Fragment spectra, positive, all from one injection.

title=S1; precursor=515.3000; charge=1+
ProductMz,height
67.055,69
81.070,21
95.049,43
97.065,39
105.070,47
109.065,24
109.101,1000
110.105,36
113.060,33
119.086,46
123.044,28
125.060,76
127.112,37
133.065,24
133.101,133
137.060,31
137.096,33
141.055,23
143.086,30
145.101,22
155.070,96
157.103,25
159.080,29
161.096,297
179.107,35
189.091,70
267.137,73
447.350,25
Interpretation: Composition C30H43O7+; not identified further. Observed at 4.0 min.
Possible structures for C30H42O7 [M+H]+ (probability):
Cucurbitacin I, CC(C)(O)C=CC(=O)C(C)(O)C1C(O)CC2(C)C3CC=C4C(C=C(O)C(=O)C4(C)C)C3(C)C(=O)CC12C 0.17
Maltepolide A, COC1CC2OC1C=C(C)C(O)CC=CC=C(C)C(=O)C(C)C=C(C)C(=O)OC(C=CC1OC1C)C2C 0.06
Laulimalide, C=C1CC(C)CC2CC=CC(CC=CC(=O)OC(C(O)C=CC3CC(C)=CCO3)CC3OC3C(O)C1)O2 0.03
something else 0.74
Annotated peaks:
267.137 = C18H19O2+
189.091 = C12H13O2+
161.096 = C11H13O+
155.070 = C8H11O3+
133.101 = C10H13+
125.060 = C7H9O2+
119.086 = C9H11+
109.101 = C8H13+
105.070 = C8H9+
95.049 = C6H7O+
67.055 = C5H7+

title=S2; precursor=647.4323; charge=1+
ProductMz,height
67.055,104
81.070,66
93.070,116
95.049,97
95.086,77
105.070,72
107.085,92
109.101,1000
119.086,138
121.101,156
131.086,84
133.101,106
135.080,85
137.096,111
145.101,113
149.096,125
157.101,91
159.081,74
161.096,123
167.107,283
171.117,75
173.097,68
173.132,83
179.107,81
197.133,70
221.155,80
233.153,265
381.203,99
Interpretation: Ion C41H59O6+, likely [M+H]+ of C41H58O6; structure open. Observed at 4.1 min.
Annotated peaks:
233.153 = C15H21O2+
221.155 = C14H21O2+
197.133 = C15H17+
179.107 = C11H15O2+
173.132 = C13H17+
173.097 = C12H13O+
171.117 = C13H15+
167.107 = C10H15O2+
161.096 = C11H13O+
159.081 = C11H11O+
157.101 = C12H13+
149.096 = C10H13O+
145.101 = C11H13+
137.096 = C9H13O+
135.080 = C9H11O+
133.101 = C10H13+
131.086 = C10H11+
121.101 = C9H13+
119.086 = C9H11+
109.101 = C8H13+
107.085 = C8H11+
105.070 = C8H9+
95.086 = C7H11+
95.049 = C6H7O+
93.070 = C7H9+
81.070 = C6H9+
67.055 = C5H7+

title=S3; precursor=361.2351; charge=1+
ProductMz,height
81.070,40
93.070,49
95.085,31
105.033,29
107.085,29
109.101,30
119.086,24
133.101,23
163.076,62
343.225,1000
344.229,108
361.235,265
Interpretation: Ion C20H34NaO4+, likely [M+Na]+ of C20H34O4; structure open. Observed at 4.4 min.
Annotated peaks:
361.235 = C20H34NaO4+ precursor
343.225 = C20H32NaO3+
163.076 = C10H11O2+
93.070 = C7H9+
81.070 = C6H9+

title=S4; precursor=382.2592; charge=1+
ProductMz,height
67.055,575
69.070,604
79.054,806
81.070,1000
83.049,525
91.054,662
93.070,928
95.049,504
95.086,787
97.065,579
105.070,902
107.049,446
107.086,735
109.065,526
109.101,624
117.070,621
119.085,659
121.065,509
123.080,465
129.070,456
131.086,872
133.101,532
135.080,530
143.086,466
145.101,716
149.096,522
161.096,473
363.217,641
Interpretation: Level 3: related to the [M+NH4]+ ion of 7-hydroxy-1,4a-dimethyl-9-oxo-7-propan-2-yl-2,3,4,4b,5,6,10,10a-octahydrophenanthrene-1-carboxylic acid, CC(C)C1(O)C=C2C(=O)CC3C(C)(C(=O)O)CCCC3(C)C2CC1, with +CH2O (+30.0106 Da). (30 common, 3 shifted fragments) Likely C21H32O5, observed as [M+NH4]+. The link is tentative. Observed at 3.4 min.
Annotated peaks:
161.096 = C11H13O+
149.096 = C10H13O+
145.101 = C11H13+
143.086 = C11H11+
135.080 = C9H11O+
133.101 = C10H13+
131.086 = C10H11+
129.070 = C10H9+
123.080 = C8H11O+
121.065 = C8H9O+
119.085 = C9H11+
117.070 = C9H9+
109.101 = C8H13+
109.065 = C7H9O+
107.086 = C8H11+
105.070 = C8H9+
97.065 = C6H9O+
95.086 = C7H11+
95.049 = C6H7O+
93.070 = C7H9+
91.054 = C7H7+
81.070 = C6H9+
79.054 = C6H7+
69.070 = C5H9+
67.055 = C5H7+

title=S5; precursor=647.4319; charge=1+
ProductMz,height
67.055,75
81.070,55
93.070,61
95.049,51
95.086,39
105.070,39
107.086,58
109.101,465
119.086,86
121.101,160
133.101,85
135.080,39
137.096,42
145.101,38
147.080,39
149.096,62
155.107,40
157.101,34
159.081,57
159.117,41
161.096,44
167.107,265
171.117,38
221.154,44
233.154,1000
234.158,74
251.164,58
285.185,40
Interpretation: Composition C41H59O6+; not identified further. Observed at 4.4 min.
Annotated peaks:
251.164 = C15H23O3+
233.154 = C15H21O2+
221.154 = C14H21O2+
167.107 = C10H15O2+
161.096 = C11H13O+
159.117 = C12H15+
159.081 = C11H11O+
149.096 = C10H13O+
137.096 = C9H13O+
133.101 = C10H13+
121.101 = C9H13+
119.086 = C9H11+
109.101 = C8H13+
107.086 = C8H11+
95.049 = C6H7O+
93.070 = C7H9+
81.070 = C6H9+
67.055 = C5H7+

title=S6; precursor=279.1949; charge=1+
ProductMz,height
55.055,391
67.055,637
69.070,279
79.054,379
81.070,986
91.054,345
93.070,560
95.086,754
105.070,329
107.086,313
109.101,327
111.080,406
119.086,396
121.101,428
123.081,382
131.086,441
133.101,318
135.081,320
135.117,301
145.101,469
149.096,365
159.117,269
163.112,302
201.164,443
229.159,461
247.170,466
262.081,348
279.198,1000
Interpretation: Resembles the [M+H-H2O]+ spectrum of FA 18:3;O2 (m/z 293.2111); the precursor differs by -CH2. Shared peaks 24, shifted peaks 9. Ion formula C17H27O3+. The link is tentative. Observed at 3.9 min.
Annotated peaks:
279.198 = C17H27O3+ precursor
163.112 = C11H15O+
159.117 = C12H15+
149.096 = C10H13O+
145.101 = C11H13+
135.117 = C10H15+
135.081 = C9H11O+
133.101 = C10H13+
131.086 = C10H11+
123.081 = C8H11O+
121.101 = C9H13+
119.086 = C9H11+
111.080 = C7H11O+
109.101 = C8H13+
107.086 = C8H11+
105.070 = C8H9+
95.086 = C7H11+
93.070 = C7H9+
91.054 = C7H7+
81.070 = C6H9+
79.054 = C6H7+
69.070 = C5H9+
67.055 = C5H7+
55.055 = C4H7+

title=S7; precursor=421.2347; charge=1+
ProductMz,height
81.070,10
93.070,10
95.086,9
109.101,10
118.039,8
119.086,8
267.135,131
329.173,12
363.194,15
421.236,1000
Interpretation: Ion C25H34NaO4+, likely [M+Na]+ of C25H34O4; structure open. Observed at 4.1 min.
Annotated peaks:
421.236 = C25H34NaO4+ precursor
267.135 = C16H20NaO2+
119.086 = C9H11+
109.101 = C8H13+
95.086 = C7H11+
93.070 = C7H9+
81.070 = C6H9+

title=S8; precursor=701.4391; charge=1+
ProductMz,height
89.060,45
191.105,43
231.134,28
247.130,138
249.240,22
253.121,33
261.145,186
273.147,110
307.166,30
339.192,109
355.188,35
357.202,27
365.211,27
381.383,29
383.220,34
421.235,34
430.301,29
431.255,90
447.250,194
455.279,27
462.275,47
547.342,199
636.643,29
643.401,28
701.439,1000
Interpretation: Unassigned. Observed at 4.6 min.

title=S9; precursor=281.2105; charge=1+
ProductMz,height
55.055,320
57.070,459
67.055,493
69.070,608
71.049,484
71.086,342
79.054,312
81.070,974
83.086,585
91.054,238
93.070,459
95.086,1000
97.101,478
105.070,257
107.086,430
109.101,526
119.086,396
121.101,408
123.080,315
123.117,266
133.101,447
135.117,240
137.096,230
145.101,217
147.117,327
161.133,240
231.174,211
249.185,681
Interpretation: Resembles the [M+H]+ spectrum of FA 18:2;O (m/z 297.2424); the precursor differs by -CH4. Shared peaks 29, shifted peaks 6. That gives C17H28O3 ([M+H]+). Treat the relationship as a lead only. Observed at 4.1 min.
Annotated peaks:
161.133 = C12H17+
147.117 = C11H15+
145.101 = C11H13+
137.096 = C9H13O+
135.117 = C10H15+
133.101 = C10H13+
123.117 = C9H15+
123.080 = C8H11O+
121.101 = C9H13+
119.086 = C9H11+
109.101 = C8H13+
107.086 = C8H11+
105.070 = C8H9+
97.101 = C7H13+
95.086 = C7H11+
93.070 = C7H9+
91.054 = C7H7+
83.086 = C6H11+
81.070 = C6H9+
79.054 = C6H7+
71.086 = C5H11+
71.049 = C4H7O+
69.070 = C5H9+
67.055 = C5H7+
57.070 = C4H9+
55.055 = C4H7+

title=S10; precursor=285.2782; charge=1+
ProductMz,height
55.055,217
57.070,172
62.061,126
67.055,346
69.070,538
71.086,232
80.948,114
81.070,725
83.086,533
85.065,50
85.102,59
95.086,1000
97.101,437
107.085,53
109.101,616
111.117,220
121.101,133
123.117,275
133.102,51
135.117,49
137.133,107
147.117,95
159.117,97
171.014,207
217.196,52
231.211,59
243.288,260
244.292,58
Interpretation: Composition C18H37O2+; not identified further. Observed at 4.6 min.
Annotated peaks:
137.133 = C10H17+
135.117 = C10H15+
123.117 = C9H15+
121.101 = C9H13+
111.117 = C8H15+
109.101 = C8H13+
107.085 = C8H11+
97.101 = C7H13+
95.086 = C7H11+
85.102 = C6H13+
85.065 = C5H9O+
83.086 = C6H11+
81.070 = C6H9+
71.086 = C5H11+
69.070 = C5H9+
67.055 = C5H7+
57.070 = C4H9+
55.055 = C4H7+

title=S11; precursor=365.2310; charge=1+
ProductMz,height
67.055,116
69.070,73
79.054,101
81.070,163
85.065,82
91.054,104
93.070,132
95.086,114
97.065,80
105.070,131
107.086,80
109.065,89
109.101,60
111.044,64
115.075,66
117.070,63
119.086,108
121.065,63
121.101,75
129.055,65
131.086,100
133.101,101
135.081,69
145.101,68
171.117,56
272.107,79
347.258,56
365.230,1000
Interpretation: Level 3: related to the [M+H]+ ion of 7-hydroxy-1,4a-dimethyl-9-oxo-7-propan-2-yl-2,3,4,4b,5,6,10,10a-octahydrophenanthrene-1-carboxylic acid, CC(C)C1(O)C=C2C(=O)CC3C(C)(C(=O)O)CCCC3(C)C2CC1, with +CH2O (+30.0106 Da). 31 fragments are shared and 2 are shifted. Likely C21H32O5, observed as [M+H]+. Treat the relationship as a lead only. Observed at 4.0 min.
Annotated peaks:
365.230 = C21H33O5+ precursor
171.117 = C13H15+
145.101 = C11H13+
135.081 = C9H11O+
133.101 = C10H13+
131.086 = C10H11+
121.101 = C9H13+
121.065 = C8H9O+
119.086 = C9H11+
117.070 = C9H9+
109.101 = C8H13+
109.065 = C7H9O+
107.086 = C8H11+
105.070 = C8H9+
97.065 = C6H9O+
95.086 = C7H11+
93.070 = C7H9+
91.054 = C7H7+
85.065 = C5H9O+
81.070 = C6H9+
79.054 = C6H7+
69.070 = C5H9+
67.055 = C5H7+

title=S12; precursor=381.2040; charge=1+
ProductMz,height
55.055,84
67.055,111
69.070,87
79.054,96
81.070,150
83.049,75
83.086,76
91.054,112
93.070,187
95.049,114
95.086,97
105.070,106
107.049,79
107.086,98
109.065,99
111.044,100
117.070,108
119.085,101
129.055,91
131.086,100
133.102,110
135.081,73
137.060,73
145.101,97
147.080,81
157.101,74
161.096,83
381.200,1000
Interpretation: Unknown. Observed at 3.5 min.

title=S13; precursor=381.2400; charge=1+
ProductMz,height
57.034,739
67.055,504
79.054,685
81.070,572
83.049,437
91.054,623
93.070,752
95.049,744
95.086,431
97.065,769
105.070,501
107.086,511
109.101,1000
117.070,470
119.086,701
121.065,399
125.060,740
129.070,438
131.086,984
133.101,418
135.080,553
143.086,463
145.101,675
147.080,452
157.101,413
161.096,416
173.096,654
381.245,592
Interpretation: Formula only (level 4): C25H32O3, [M+H]+. Observed at 4.1 min.
Annotated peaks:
381.245 = C25H33O3+ precursor
173.096 = C12H13O+
161.096 = C11H13O+
157.101 = C12H13+
147.080 = C10H11O+
145.101 = C11H13+
143.086 = C11H11+
135.080 = C9H11O+
133.101 = C10H13+
131.086 = C10H11+
129.070 = C10H9+
125.060 = C7H9O2+
121.065 = C8H9O+
119.086 = C9H11+
117.070 = C9H9+
109.101 = C8H13+
107.086 = C8H11+
105.070 = C8H9+
97.065 = C6H9O+
95.086 = C7H11+
95.049 = C6H7O+
93.070 = C7H9+
91.054 = C7H7+
83.049 = C5H7O+
81.070 = C6H9+
79.054 = C6H7+
67.055 = C5H7+
57.034 = C3H5O+

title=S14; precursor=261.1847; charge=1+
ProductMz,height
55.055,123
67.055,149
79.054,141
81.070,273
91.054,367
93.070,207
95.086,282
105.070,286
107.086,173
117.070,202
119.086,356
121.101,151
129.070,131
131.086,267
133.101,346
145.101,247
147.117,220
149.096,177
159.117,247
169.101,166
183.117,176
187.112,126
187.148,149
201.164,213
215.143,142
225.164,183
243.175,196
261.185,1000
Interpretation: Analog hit: FA 20:4;O | [M+H-H2O]+ | delta -42.0470 | -C3H6. (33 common, 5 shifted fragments) Ion formula C17H25O2+. The formula is firmer than the structure. Observed at 3.8 min.
Annotated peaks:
261.185 = C17H25O2+ precursor
243.175 = C17H23O+
225.164 = C17H21+
215.143 = C15H19O+
201.164 = C15H21+
187.148 = C14H19+
187.112 = C13H15O+
183.117 = C14H15+
159.117 = C12H15+
149.096 = C10H13O+
147.117 = C11H15+
145.101 = C11H13+
133.101 = C10H13+
131.086 = C10H11+
129.070 = C10H9+
121.101 = C9H13+
119.086 = C9H11+
117.070 = C9H9+
107.086 = C8H11+
105.070 = C8H9+
95.086 = C7H11+
93.070 = C7H9+
91.054 = C7H7+
81.070 = C6H9+
79.054 = C6H7+
67.055 = C5H7+
55.055 = C4H7+

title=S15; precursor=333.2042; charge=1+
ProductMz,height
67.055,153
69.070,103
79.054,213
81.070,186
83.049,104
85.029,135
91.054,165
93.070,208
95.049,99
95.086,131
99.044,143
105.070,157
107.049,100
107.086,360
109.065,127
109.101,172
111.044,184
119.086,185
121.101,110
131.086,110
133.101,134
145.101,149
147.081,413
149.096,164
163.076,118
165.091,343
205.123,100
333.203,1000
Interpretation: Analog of 7-ethenyl-1,4a,7-trimethyl-6-oxo-2,3,4,8,8a,9,10,10a-octahydrophenanthrene-1-carboxylic acid (C=CC1(C)CC2CCC3C(C)(C(=O)O)CCCC3(C)C2=CC1=O); mass difference +15.9949, +O. (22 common, 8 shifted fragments) Likely C20H28O4, observed as [M+H]+. The link is tentative. Observed at 3.8 min.
Annotated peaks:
333.203 = C20H29O4+ precursor
165.091 = C10H13O2+
163.076 = C10H11O2+
149.096 = C10H13O+
147.081 = C10H11O+
145.101 = C11H13+
133.101 = C10H13+
131.086 = C10H11+
121.101 = C9H13+
119.086 = C9H11+
111.044 = C6H7O2+
109.101 = C8H13+
109.065 = C7H9O+
107.086 = C8H11+
107.049 = C7H7O+
105.070 = C8H9+
95.086 = C7H11+
95.049 = C6H7O+
93.070 = C7H9+
91.054 = C7H7+
85.029 = C4H5O2+
83.049 = C5H7O+
81.070 = C6H9+
79.054 = C6H7+
69.070 = C5H9+
67.055 = C5H7+

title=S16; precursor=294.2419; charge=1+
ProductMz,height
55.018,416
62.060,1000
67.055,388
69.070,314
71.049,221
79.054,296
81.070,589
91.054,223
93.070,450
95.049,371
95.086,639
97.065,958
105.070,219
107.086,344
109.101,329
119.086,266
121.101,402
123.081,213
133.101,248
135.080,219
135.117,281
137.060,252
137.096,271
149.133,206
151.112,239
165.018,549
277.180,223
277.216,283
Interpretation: [M+H]+ of NAE 16:3, C18H31NO2 (rule-based lipid annotation). Observed at 4.1 min.
Annotated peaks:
277.216 = C18H29O2+
151.112 = C10H15O+
149.133 = C11H17+
137.096 = C9H13O+
137.060 = C8H9O2+
135.117 = C10H15+
135.080 = C9H11O+
133.101 = C10H13+
123.081 = C8H11O+
121.101 = C9H13+
119.086 = C9H11+
109.101 = C8H13+
107.086 = C8H11+
105.070 = C8H9+
97.065 = C6H9O+
95.086 = C7H11+
95.049 = C6H7O+
93.070 = C7H9+
91.054 = C7H7+
81.070 = C6H9+
79.054 = C6H7+
71.049 = C4H7O+
69.070 = C5H9+
67.055 = C5H7+
62.060 = C2H8NO+
55.018 = C3H3O+

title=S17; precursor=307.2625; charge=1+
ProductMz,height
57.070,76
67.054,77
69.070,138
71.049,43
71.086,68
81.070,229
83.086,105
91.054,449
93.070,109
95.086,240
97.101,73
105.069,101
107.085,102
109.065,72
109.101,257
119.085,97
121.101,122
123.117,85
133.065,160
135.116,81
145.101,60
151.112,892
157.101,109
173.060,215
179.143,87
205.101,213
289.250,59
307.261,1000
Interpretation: Composition C20H35O2+; not identified further. Observed at 4.6 min.
Annotated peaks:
307.261 = C20H35O2+ precursor
179.143 = C12H19O+
157.101 = C12H13+
151.112 = C10H15O+
145.101 = C11H13+
135.116 = C10H15+
133.065 = C9H9O+
123.117 = C9H15+
121.101 = C9H13+
119.085 = C9H11+
109.101 = C8H13+
109.065 = C7H9O+
107.085 = C8H11+
105.069 = C8H9+
97.101 = C7H13+
95.086 = C7H11+
93.070 = C7H9+
91.054 = C7H7+
83.086 = C6H11+
81.070 = C6H9+
71.086 = C5H11+
71.049 = C4H7O+
69.070 = C5H9+
67.054 = C5H7+
57.070 = C4H9+

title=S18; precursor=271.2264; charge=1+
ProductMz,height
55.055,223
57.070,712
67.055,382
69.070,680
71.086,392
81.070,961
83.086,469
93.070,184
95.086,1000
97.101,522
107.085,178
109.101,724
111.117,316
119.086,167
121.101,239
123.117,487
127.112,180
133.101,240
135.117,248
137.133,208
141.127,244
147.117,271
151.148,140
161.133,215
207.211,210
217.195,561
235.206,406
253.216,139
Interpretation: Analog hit: Neodihydroprotolichesterinic acid | CC1C(=O)OC(CCCCCCCCCC(C)(C)C)C1C(=O)O | [M+H]+ | delta -56.0262 | -C3H4O. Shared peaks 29, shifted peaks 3. Likely C16H30O3, observed as [M+H]+. The formula is firmer than the structure. Observed at 4.5 min.
Annotated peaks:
253.216 = C16H29O2+
235.206 = C16H27O+
217.195 = C16H25+
207.211 = C15H27+
151.148 = C11H19+
147.117 = C11H15+
137.133 = C10H17+
135.117 = C10H15+
133.101 = C10H13+
123.117 = C9H15+
121.101 = C9H13+
119.086 = C9H11+
111.117 = C8H15+
109.101 = C8H13+
107.085 = C8H11+
97.101 = C7H13+
95.086 = C7H11+
93.070 = C7H9+
83.086 = C6H11+
81.070 = C6H9+
71.086 = C5H11+
69.070 = C5H9+
67.055 = C5H7+
57.070 = C4H9+
55.055 = C4H7+

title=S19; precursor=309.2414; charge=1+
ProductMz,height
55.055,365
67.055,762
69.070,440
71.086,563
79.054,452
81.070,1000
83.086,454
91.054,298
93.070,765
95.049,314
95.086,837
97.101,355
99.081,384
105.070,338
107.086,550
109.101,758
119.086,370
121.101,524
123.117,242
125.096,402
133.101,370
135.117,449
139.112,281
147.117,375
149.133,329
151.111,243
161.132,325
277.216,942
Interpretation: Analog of FA 18:2;O; mass difference +12.0000, +C. 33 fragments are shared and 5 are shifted. Ion C19H33O3+, neutral C19H32O3. The link is tentative. Observed at 4.5 min.
Annotated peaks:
161.132 = C12H17+
151.111 = C10H15O+
149.133 = C11H17+
147.117 = C11H15+
139.112 = C9H15O+
135.117 = C10H15+
133.101 = C10H13+
125.096 = C8H13O+
123.117 = C9H15+
121.101 = C9H13+
119.086 = C9H11+
109.101 = C8H13+
107.086 = C8H11+
105.070 = C8H9+
99.081 = C6H11O+
97.101 = C7H13+
95.086 = C7H11+
95.049 = C6H7O+
93.070 = C7H9+
91.054 = C7H7+
83.086 = C6H11+
81.070 = C6H9+
79.054 = C6H7+
71.086 = C5H11+
69.070 = C5H9+
67.055 = C5H7+
55.055 = C4H7+

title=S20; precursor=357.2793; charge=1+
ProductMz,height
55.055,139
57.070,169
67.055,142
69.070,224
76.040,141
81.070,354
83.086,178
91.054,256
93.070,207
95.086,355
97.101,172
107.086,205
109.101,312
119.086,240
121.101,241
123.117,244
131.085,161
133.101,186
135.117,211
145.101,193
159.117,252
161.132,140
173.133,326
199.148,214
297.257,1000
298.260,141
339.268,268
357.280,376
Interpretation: Composition C24H37O2+; not identified further. Observed at 4.6 min.
Annotated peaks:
357.280 = C24H37O2+ precursor
339.268 = C24H35O+
297.257 = C22H33+
199.148 = C15H19+
173.133 = C13H17+
161.132 = C12H17+
159.117 = C12H15+
145.101 = C11H13+
135.117 = C10H15+
133.101 = C10H13+
131.085 = C10H11+
123.117 = C9H15+
121.101 = C9H13+
119.086 = C9H11+
109.101 = C8H13+
107.086 = C8H11+
97.101 = C7H13+
95.086 = C7H11+
93.070 = C7H9+
91.054 = C7H7+
83.086 = C6H11+
81.070 = C6H9+
69.070 = C5H9+
67.055 = C5H7+
57.070 = C4H9+
55.055 = C4H7+

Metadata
Source given for the study: environmental samples
Instrument: Q Exactive
Preparation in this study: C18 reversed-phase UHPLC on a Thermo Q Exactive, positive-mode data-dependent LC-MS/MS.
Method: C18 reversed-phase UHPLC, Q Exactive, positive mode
Project: EMP 500 Metabolomics
